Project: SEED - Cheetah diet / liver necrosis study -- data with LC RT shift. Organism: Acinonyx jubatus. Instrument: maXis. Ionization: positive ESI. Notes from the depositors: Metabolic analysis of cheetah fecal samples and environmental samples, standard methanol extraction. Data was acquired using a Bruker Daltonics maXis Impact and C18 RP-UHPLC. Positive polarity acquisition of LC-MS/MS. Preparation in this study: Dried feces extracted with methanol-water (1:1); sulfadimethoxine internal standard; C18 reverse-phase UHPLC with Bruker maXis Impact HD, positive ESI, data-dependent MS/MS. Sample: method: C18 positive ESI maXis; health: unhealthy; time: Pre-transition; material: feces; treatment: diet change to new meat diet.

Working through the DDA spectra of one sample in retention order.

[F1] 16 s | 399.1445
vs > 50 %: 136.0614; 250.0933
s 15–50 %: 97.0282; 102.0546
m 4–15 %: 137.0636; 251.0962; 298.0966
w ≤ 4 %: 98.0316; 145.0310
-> Fragments: 250.0933 C10H12N5O3+, 136.0614 C5H6N5+. [M+H]+ of S-adenosyl-L-methionine (C15H22N6O5S); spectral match. C[S+](CCC(N)C(=O)[O-])CC1OC(n2cnc3c(N)ncnc32)C(O)C1O

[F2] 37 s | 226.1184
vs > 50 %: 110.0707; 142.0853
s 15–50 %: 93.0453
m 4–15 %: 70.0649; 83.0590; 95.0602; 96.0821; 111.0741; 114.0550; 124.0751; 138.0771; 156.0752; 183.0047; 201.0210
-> Main product ions: 142.0853 C7H12NO2+, 110.0707 C5H8N3+. Tentative composition C10H16N3O3+.
Ranked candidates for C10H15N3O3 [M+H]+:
  0.46 His-C4:0, CCCC(=O)NC(Cc1ncc[nH]1)C(=O)O
  0.54 none of these

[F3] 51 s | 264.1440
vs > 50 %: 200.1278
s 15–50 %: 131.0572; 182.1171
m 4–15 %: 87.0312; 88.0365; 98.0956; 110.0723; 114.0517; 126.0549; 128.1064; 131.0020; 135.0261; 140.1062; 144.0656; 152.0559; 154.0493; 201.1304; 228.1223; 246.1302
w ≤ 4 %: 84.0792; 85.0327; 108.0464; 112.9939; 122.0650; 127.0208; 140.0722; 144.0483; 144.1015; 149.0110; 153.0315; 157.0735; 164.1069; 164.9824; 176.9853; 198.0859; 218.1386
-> Fragments: 228.1223 C11H18NO4+, 200.1278 C10H18NO3+, 182.1171 C10H16NO2+. Ion C11H22NO6+, likely [M+H]+ of C11H21NO6; structure open. Likely class: Carboxylic acids and derivatives.
Ranked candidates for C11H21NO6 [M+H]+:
  0.19 CC(C)CC(NCC(=O)C(O)C(O)CO)C(=O)O
  0.16 CC(C)CC(NCC1(O)OCC(O)C1O)C(=O)O (in silico)
  0.65 none of these

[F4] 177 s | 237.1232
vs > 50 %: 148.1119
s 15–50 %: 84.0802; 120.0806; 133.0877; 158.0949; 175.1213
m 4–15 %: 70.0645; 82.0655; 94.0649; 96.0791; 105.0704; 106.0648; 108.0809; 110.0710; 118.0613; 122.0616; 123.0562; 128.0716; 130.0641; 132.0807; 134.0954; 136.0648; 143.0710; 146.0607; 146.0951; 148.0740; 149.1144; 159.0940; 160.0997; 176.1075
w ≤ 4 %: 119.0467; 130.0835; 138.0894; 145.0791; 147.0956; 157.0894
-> Peaks explained: 148.1119 C10H14N+, 132.0807 C9H10N+, 120.0806 C8H10N+, 84.0802 C5H10N+. Composition C12H17N2O3+; not identified further.

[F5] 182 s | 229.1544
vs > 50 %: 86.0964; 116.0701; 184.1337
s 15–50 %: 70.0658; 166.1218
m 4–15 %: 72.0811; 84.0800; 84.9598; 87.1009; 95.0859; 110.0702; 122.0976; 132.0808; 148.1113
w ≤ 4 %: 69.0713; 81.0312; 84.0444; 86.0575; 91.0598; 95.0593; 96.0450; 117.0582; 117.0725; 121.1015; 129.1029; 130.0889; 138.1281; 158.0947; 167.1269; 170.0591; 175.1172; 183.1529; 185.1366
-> Peaks explained: 184.1337 C10H18NO2+, 116.0701 C5H10NO2+. Ion C11H21N2O3+, likely [M+H]+ of C11H20N2O3; structure open. Likely class: Carboxylic acids and derivatives.
